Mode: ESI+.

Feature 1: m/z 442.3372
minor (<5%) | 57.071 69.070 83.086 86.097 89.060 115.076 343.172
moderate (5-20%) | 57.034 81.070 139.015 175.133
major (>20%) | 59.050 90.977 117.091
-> PPG (7), CC(O)COC(C)COC(C)COC(C)COC(C)COC(C)COC(C)CO or a close isomer (C21H44O8, [M+NH4]+). Class: Organooxygen compounds. Observed at 55.3 min.
Candidates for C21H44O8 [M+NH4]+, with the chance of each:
- PPG (7), CC(O)COC(C)COC(C)COC(C)COC(C)COC(C)COC(C)CO: 34%
- CC(O)COCC(C)OCC(C)OCC(C)OCC(C)OCC(C)OCC(C)O: 6%
- none of these: 60%
Fragment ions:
- m/z 57.034 C3H5O+
- m/z 57.071 C4H9+
- m/z 59.050 C3H7O+
- m/z 69.070 C5H9+
- m/z 81.070 C6H9+
- m/z 115.076 C6H11O2+
- m/z 117.091 C6H13O2+
- m/z 175.133 C9H19O3+

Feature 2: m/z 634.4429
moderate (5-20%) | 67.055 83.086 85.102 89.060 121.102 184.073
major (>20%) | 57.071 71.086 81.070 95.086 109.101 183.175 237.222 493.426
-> The ion is C33H65NO8P+. Class: Glycerophospholipids. Observed at 55.4 min.
Fragment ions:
- m/z 57.071 C4H9+
- m/z 67.055 C5H7+
- m/z 71.086 C5H11+
- m/z 81.070 C6H9+
- m/z 83.086 C6H11+
- m/z 85.102 C6H13+
- m/z 95.086 C7H11+
- m/z 109.101 C8H13+
- m/z 121.102 C9H13+
- m/z 183.175 C12H23O+
- m/z 184.073 C5H15NO4P+
- m/z 237.222 C16H29O+
- m/z 493.426 C31H57O4+

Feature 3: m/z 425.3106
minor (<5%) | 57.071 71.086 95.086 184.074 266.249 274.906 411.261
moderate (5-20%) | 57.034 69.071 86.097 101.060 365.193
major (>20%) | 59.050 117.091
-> [M+H]+ of C21H44O8. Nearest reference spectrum PPG (7), CC(O)COC(C)COC(C)COC(C)COC(C)COC(C)COC(C)CO; the fit is partial, so an isomer is as likely. (Organic oxygen compounds > Organooxygen compounds). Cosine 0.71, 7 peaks. Observed at 55.4 min.
Fragment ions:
- m/z 57.034 C3H5O+
- m/z 59.050 C3H7O+
- m/z 117.091 C6H13O2+

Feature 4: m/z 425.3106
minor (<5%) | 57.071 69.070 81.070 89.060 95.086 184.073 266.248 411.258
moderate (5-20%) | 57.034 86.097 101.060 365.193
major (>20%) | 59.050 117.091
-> PPG (7), CC(O)COC(C)COC(C)COC(C)COC(C)COC(C)COC(C)CO or a close isomer (C21H44O8, [M+H]+). Class: Organooxygen compounds. Observed at 55.5 min.
Candidates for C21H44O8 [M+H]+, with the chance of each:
- PPG (7), CC(O)COC(C)COC(C)COC(C)COC(C)COC(C)COC(C)CO: 47%
- none of these: 53%
Fragment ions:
- m/z 57.034 C3H5O+
- m/z 57.071 C4H9+
- m/z 59.050 C3H7O+
- m/z 69.070 C5H9+
- m/z 81.070 C6H9+
- m/z 101.060 C5H9O2+
- m/z 117.091 C6H13O2+

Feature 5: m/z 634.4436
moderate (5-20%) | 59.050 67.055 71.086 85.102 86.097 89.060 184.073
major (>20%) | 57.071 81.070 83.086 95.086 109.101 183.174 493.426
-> The ion is C33H65NO8P+. Class: Glycerophospholipids. Observed at 55.6 min.
Fragment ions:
- m/z 57.071 C4H9+
- m/z 59.050 C3H7O+
- m/z 67.055 C5H7+
- m/z 71.086 C5H11+
- m/z 81.070 C6H9+
- m/z 83.086 C6H11+
- m/z 85.102 C6H13+
- m/z 86.097 C5H12N+
- m/z 95.086 C7H11+
- m/z 109.101 C8H13+
- m/z 183.174 C12H23O+
- m/z 184.073 C5H15NO4P+
- m/z 493.426 C31H57O4+

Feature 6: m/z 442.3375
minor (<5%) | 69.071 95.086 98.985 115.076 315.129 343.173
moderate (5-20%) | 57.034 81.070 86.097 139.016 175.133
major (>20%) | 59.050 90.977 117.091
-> PPG (7), CC(O)COC(C)COC(C)COC(C)COC(C)COC(C)COC(C)CO or a close isomer (C21H44O8, [M+NH4]+). Class: Organooxygen compounds. Observed at 55.6 min.
Candidates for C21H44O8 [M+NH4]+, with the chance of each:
- PPG (7), CC(O)COC(C)COC(C)COC(C)COC(C)COC(C)COC(C)CO: 33%
- CC(O)COCC(C)OCC(C)OCC(C)OCC(C)OCC(C)OCC(C)O: 6%
- none of these: 61%
Fragment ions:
- m/z 57.034 C3H5O+
- m/z 59.050 C3H7O+
- m/z 81.070 C6H9+
- m/z 117.091 C6H13O2+
- m/z 175.133 C9H19O3+

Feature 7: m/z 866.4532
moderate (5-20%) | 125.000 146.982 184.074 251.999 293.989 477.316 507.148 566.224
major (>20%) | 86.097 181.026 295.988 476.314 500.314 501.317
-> Unknown. Observed at 55.6 min.

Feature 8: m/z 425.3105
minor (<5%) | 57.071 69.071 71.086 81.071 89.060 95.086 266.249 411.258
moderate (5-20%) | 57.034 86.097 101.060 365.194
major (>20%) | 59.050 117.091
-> PPG (7), CC(O)COC(C)COC(C)COC(C)COC(C)COC(C)COC(C)CO or a close isomer (C21H44O8, [M+H]+). Class: Organooxygen compounds. Observed at 55.7 min.
Candidates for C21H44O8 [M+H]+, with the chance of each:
- PPG (7), CC(O)COC(C)COC(C)COC(C)COC(C)COC(C)COC(C)CO: 48%
- none of these: 52%
Fragment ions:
- m/z 57.034 C3H5O+
- m/z 57.071 C4H9+
- m/z 59.050 C3H7O+
- m/z 69.071 C5H9+
- m/z 71.086 C5H11+
- m/z 101.060 C5H9O2+
- m/z 117.091 C6H13O2+

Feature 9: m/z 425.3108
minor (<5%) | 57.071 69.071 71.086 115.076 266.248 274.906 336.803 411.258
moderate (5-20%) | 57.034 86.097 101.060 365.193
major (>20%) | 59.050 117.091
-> PPG (7), CC(O)COC(C)COC(C)COC(C)COC(C)COC(C)COC(C)CO or a close isomer (C21H44O8, [M+H]+). Observed at 55.8 min.
Candidates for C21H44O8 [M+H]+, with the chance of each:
- PPG (7), CC(O)COC(C)COC(C)COC(C)COC(C)COC(C)COC(C)CO: 48%
- none of these: 52%
Fragment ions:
- m/z 57.034 C3H5O+
- m/z 57.071 C4H9+
- m/z 59.050 C3H7O+
- m/z 101.060 C5H9O2+
- m/z 117.091 C6H13O2+

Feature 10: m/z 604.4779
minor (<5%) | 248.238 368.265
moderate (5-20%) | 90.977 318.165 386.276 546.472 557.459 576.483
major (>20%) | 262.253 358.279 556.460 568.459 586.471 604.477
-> Level 4: C33H65NO8 | [M+H]+. Observed at 55.8 min.
Fragment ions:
- m/z 248.238 C17H30N+
- m/z 262.253 C18H32N+
- m/z 368.265 C17H38NO7+
- m/z 546.472 C31H64NO6+ (C2H2O2 lost)
- m/z 556.460 C32H62NO6+ (CH4O2 lost)
- m/z 568.459 C33H62NO6+ (2 H2O lost)
- m/z 576.483 C32H66NO7+ (CO lost)
- m/z 586.471 C33H64NO7+ (H2O lost)
- m/z 604.477 precursor

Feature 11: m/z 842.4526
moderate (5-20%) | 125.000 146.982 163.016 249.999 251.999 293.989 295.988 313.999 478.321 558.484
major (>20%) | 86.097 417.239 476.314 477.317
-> Unassigned. Observed at 55.9 min.

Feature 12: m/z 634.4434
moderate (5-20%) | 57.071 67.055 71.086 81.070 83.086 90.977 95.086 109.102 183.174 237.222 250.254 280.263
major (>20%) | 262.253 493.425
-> The ion is C33H65NO8P+. Class: Glycerophospholipids. Observed at 55.9 min.
Fragment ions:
- m/z 57.071 C4H9+
- m/z 67.055 C5H7+
- m/z 71.086 C5H11+
- m/z 81.070 C6H9+
- m/z 83.086 C6H11+
- m/z 95.086 C7H11+
- m/z 109.102 C8H13+
- m/z 183.174 C12H23O+
- m/z 237.222 C16H29O+
- m/z 250.254 C17H32N+
- m/z 262.253 C18H32N+
- m/z 280.263 C18H34NO+
- m/z 493.425 C31H57O4+

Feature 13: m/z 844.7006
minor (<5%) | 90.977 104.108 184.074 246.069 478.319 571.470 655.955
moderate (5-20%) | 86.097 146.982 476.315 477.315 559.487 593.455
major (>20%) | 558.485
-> No annotation. Observed at 55.9 min.

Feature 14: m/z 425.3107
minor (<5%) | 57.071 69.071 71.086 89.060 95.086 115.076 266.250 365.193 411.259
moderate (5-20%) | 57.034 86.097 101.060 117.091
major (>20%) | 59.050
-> PPG (7), CC(O)COC(C)COC(C)COC(C)COC(C)COC(C)COC(C)CO or a close isomer (C21H44O8, [M+H]+). Class: Organooxygen compounds. Observed at 55.9 min.
Candidates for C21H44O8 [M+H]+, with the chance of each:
- PPG (7), CC(O)COC(C)COC(C)COC(C)COC(C)COC(C)COC(C)CO: 48%
- none of these: 52%
Fragment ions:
- m/z 57.034 C3H5O+
- m/z 59.050 C3H7O+
- m/z 101.060 C5H9O2+
- m/z 117.091 C6H13O2+

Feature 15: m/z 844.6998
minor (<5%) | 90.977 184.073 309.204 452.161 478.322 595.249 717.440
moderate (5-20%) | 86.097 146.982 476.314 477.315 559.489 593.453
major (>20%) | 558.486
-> No annotation. Observed at 56.1 min.

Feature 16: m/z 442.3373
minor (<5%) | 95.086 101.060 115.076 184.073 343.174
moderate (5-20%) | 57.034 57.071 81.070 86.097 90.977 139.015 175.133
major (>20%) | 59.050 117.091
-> PPG (7), CC(O)COC(C)COC(C)COC(C)COC(C)COC(C)COC(C)CO or a close isomer (C21H44O8, [M+NH4]+). Class: Organooxygen compounds. Observed at 56.3 min.
Candidates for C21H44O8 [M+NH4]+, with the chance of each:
- PPG (7), CC(O)COC(C)COC(C)COC(C)COC(C)COC(C)COC(C)CO: 34%
- CC(O)COCC(C)OCC(C)OCC(C)OCC(C)OCC(C)OCC(C)O: 6%
- none of these: 60%
Fragment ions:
- m/z 57.034 C3H5O+
- m/z 57.071 C4H9+
- m/z 59.050 C3H7O+
- m/z 81.070 C6H9+
- m/z 117.091 C6H13O2+
- m/z 175.133 C9H19O3+

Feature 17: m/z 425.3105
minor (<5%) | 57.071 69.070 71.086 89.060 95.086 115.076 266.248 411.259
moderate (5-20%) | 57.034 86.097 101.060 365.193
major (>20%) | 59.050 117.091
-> [M+H]+ of C21H44O8. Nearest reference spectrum PPG (7), CC(O)COC(C)COC(C)COC(C)COC(C)COC(C)COC(C)CO; the fit is partial, so an isomer is as likely. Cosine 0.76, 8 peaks. Observed at 56.3 min.
Fragment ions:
- m/z 57.034 C3H5O+
- m/z 59.050 C3H7O+
- m/z 89.060 C4H9O2+
- m/z 115.076 C6H11O2+
- m/z 117.091 C6H13O2+

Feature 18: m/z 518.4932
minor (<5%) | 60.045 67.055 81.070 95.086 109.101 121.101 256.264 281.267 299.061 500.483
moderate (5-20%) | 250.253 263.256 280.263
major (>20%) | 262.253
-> Likely formula C34H65NO3 ([M+H-H2O]+, ion C34H64NO2+). Observed at 56.3 min.
Fragment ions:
- m/z 250.253 C17H32N+
- m/z 262.253 C18H32N+
- m/z 280.263 C18H34NO+

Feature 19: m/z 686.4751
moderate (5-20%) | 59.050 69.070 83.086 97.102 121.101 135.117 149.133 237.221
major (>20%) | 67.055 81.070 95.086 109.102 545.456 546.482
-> Level 3: PE 32:3 | C37H68NO8P | [M+H]+. Only the total of carbons and double bonds is known. Observed at 56.3 min.
Fragment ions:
- m/z 59.050 C3H7O+
- m/z 67.055 C5H7+
- m/z 69.070 C5H9+
- m/z 81.070 C6H9+
- m/z 83.086 C6H11+
- m/z 95.086 C7H11+
- m/z 97.102 C7H13+
- m/z 109.102 C8H13+
- m/z 121.101 C9H13+
- m/z 135.117 C10H15+
- m/z 149.133 C11H17+
- m/z 237.221 C16H29O+
- m/z 545.456 C35H61O4+

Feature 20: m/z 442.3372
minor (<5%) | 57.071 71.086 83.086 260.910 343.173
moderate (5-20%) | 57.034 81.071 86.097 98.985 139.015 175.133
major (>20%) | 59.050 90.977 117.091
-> PPG (7), CC(O)COC(C)COC(C)COC(C)COC(C)COC(C)COC(C)CO or a close isomer (C21H44O8, [M+NH4]+). Observed at 56.4 min.
Candidates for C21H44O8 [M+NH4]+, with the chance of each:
- PPG (7), CC(O)COC(C)COC(C)COC(C)COC(C)COC(C)COC(C)CO: 34%
- CC(O)COCC(C)OCC(C)OCC(C)OCC(C)OCC(C)OCC(C)O: 6%
- none of these: 60%
Fragment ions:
- m/z 57.034 C3H5O+
- m/z 59.050 C3H7O+
- m/z 71.086 C5H11+
- m/z 81.071 C6H9+
- m/z 117.091 C6H13O2+
- m/z 175.133 C9H19O3+

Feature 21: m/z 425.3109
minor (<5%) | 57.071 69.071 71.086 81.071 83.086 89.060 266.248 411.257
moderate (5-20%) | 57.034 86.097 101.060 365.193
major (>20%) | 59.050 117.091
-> PPG (7), CC(O)COC(C)COC(C)COC(C)COC(C)COC(C)COC(C)CO or a close isomer (C21H44O8, [M+H]+). Class: Organooxygen compounds. Observed at 56.4 min.
Candidates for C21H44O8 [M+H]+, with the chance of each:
- PPG (7), CC(O)COC(C)COC(C)COC(C)COC(C)COC(C)COC(C)CO: 48%
- none of these: 52%
Fragment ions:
- m/z 57.034 C3H5O+
- m/z 59.050 C3H7O+
- m/z 69.071 C5H9+
- m/z 101.060 C5H9O2+
- m/z 117.091 C6H13O2+

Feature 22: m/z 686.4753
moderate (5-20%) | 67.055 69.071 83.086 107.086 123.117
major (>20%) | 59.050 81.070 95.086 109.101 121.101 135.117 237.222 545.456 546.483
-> Fragments are those of a phosphatidylethanolamine. Mass fits PE 32:3, C37H68NO8P, as [M+H]+. Sum composition; the individual chains are not resolved. Observed at 56.4 min.
Fragment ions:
- m/z 59.050 C3H7O+
- m/z 67.055 C5H7+
- m/z 69.071 C5H9+
- m/z 81.070 C6H9+
- m/z 83.086 C6H11+
- m/z 95.086 C7H11+
- m/z 107.086 C8H11+
- m/z 109.101 C8H13+
- m/z 121.101 C9H13+
- m/z 123.117 C9H15+
- m/z 135.117 C10H15+
- m/z 237.222 C16H29O+
- m/z 545.456 C35H61O4+

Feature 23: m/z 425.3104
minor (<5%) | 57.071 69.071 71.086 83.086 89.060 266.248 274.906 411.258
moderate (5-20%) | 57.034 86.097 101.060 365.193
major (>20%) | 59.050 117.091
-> PPG (7), CC(O)COC(C)COC(C)COC(C)COC(C)COC(C)COC(C)CO or a close isomer (C21H44O8, [M+H]+). Class: Organooxygen compounds. Observed at 56.5 min.
Candidates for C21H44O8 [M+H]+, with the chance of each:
- PPG (7), CC(O)COC(C)COC(C)COC(C)COC(C)COC(C)COC(C)CO: 48%
- none of these: 52%
Fragment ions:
- m/z 57.034 C3H5O+
- m/z 59.050 C3H7O+
- m/z 101.060 C5H9O2+
- m/z 117.091 C6H13O2+

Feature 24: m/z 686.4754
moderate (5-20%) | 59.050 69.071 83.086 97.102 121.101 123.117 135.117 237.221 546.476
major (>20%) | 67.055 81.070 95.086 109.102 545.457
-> PE 32:3, C37H68NO8P, [M+H]+; phosphatidylethanolamine by its class-specific fragments. Observed at 56.5 min.
Fragment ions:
- m/z 59.050 C3H7O+
- m/z 67.055 C5H7+
- m/z 69.071 C5H9+
- m/z 81.070 C6H9+
- m/z 83.086 C6H11+
- m/z 95.086 C7H11+
- m/z 97.102 C7H13+
- m/z 109.102 C8H13+
- m/z 121.101 C9H13+
- m/z 123.117 C9H15+
- m/z 135.117 C10H15+
- m/z 237.221 C16H29O+
- m/z 545.457 C35H61O4+

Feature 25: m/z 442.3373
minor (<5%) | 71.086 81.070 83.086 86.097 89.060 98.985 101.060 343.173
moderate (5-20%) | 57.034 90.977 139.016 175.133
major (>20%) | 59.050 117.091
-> PPG (7), CC(O)COC(C)COC(C)COC(C)COC(C)COC(C)COC(C)CO or a close isomer (C21H44O8, [M+NH4]+). Class: Organooxygen compounds. Observed at 56.5 min.
Candidates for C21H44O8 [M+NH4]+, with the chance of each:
- PPG (7), CC(O)COC(C)COC(C)COC(C)COC(C)COC(C)COC(C)CO: 34%
- CC(O)COCC(C)OCC(C)OCC(C)OCC(C)OCC(C)OCC(C)O: 6%
- none of these: 60%
Fragment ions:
- m/z 57.034 C3H5O+
- m/z 59.050 C3H7O+
- m/z 81.070 C6H9+
- m/z 83.086 C6H11+
- m/z 117.091 C6H13O2+
- m/z 175.133 C9H19O3+

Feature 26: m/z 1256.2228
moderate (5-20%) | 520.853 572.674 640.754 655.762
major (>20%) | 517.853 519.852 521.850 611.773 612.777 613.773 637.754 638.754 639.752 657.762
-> No confident match or formula. Observed at 56.6 min.

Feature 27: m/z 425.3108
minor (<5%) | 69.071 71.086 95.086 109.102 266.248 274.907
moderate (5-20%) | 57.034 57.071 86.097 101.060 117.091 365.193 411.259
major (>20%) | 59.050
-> PPG (7), CC(O)COC(C)COC(C)COC(C)COC(C)COC(C)COC(C)CO or a close isomer (C21H44O8, [M+H]+). Class: Organooxygen compounds. Observed at 56.6 min.
Candidates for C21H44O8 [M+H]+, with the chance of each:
- PPG (7), CC(O)COC(C)COC(C)COC(C)COC(C)COC(C)COC(C)CO: 47%
- none of these: 53%
Fragment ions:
- m/z 57.034 C3H5O+
- m/z 57.071 C4H9+
- m/z 59.050 C3H7O+
- m/z 69.071 C5H9+
- m/z 101.060 C5H9O2+
- m/z 117.091 C6H13O2+

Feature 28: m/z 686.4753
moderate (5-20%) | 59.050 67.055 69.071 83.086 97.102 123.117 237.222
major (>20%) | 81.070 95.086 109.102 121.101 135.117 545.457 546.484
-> Fragments are those of a phosphatidylethanolamine. Mass fits PE 32:3, C37H68NO8P, as [M+H]+. Observed at 56.6 min.
Fragment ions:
- m/z 59.050 C3H7O+
- m/z 67.055 C5H7+
- m/z 69.071 C5H9+
- m/z 81.070 C6H9+
- m/z 83.086 C6H11+
- m/z 95.086 C7H11+
- m/z 97.102 C7H13+
- m/z 109.102 C8H13+
- m/z 121.101 C9H13+
- m/z 123.117 C9H15+
- m/z 135.117 C10H15+
- m/z 237.222 C16H29O+
- m/z 545.457 C35H61O4+

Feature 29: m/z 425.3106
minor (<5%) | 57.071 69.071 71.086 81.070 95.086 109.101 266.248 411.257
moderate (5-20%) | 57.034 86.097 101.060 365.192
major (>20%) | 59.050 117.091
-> Level 3: C21H44O8 | [M+H]+ | PPG (7) or isomer | C(C)(COC(C)COC(C)CO)OCC(C)OCC(C)OCC(C)OCC(C)O. Belongs to Organooxygen compounds. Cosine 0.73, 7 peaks. Observed at 56.7 min.
Fragment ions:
- m/z 57.034 C3H5O+
- m/z 59.050 C3H7O+
- m/z 117.091 C6H13O2+

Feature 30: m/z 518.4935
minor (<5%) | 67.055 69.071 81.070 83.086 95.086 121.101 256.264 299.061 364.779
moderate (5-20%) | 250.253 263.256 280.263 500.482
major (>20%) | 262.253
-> The ion is C34H64NO2+. Observed at 56.7 min.
Fragment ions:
- m/z 81.070 C6H9+
- m/z 250.253 C17H32N+
- m/z 256.264 C16H34NO+
- m/z 262.253 C18H32N+
- m/z 280.263 C18H34NO+
- m/z 500.482 C34H62NO+ (H2O lost)

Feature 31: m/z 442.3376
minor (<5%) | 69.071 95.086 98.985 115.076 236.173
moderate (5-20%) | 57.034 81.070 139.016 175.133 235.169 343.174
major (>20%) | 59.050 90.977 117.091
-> PPG (7), CC(O)COC(C)COC(C)COC(C)COC(C)COC(C)COC(C)CO or a close isomer (C21H44O8, [M+NH4]+). Observed at 56.8 min.
Candidates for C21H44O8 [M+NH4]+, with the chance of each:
- PPG (7), CC(O)COC(C)COC(C)COC(C)COC(C)COC(C)COC(C)CO: 33%
- CC(O)COCC(C)OCC(C)OCC(C)OCC(C)OCC(C)OCC(C)O: 6%
- none of these: 61%
Fragment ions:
- m/z 57.034 C3H5O+
- m/z 59.050 C3H7O+
- m/z 81.070 C6H9+
- m/z 95.086 C7H11+
- m/z 115.076 C6H11O2+
- m/z 117.091 C6H13O2+
- m/z 175.133 C9H19O3+
- m/z 235.169 C15H23O2+

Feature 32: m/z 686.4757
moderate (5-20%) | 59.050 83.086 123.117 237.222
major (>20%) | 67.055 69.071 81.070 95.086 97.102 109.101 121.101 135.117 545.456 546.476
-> Fragments are those of a phosphatidylethanolamine. Mass fits PE 32:3, C37H68NO8P, as [M+H]+. Sum composition; the individual chains are not resolved. Observed at 56.8 min.
Fragment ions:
- m/z 59.050 C3H7O+
- m/z 67.055 C5H7+
- m/z 69.071 C5H9+
- m/z 81.070 C6H9+
- m/z 83.086 C6H11+
- m/z 95.086 C7H11+
- m/z 97.102 C7H13+
- m/z 109.101 C8H13+
- m/z 121.101 C9H13+
- m/z 123.117 C9H15+
- m/z 135.117 C10H15+
- m/z 237.222 C16H29O+
- m/z 545.456 C35H61O4+

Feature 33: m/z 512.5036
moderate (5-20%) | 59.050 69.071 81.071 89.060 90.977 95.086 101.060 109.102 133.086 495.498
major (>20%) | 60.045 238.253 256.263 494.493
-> Likely formula C32H65NO3 ([M+H]+, ion C32H66NO3+). Class: Sphingolipids. Observed at 56.8 min.
Fragment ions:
- m/z 59.050 C3H7O+
- m/z 60.045 C2H6NO+
- m/z 69.071 C5H9+
- m/z 81.071 C6H9+
- m/z 95.086 C7H11+
- m/z 101.060 C5H9O2+
- m/z 109.102 C8H13+
- m/z 238.253 C16H32N+
- m/z 256.263 C16H34NO+
- m/z 494.493 C32H64NO2+ (H2O lost)

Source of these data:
Organism: Bathymodiolus azoricus
Instrument: Q Exactive
Preparation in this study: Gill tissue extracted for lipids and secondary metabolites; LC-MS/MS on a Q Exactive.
Material: gill tissue
Study: Bathymodiolus comp
Keywords: metabolomics
Repository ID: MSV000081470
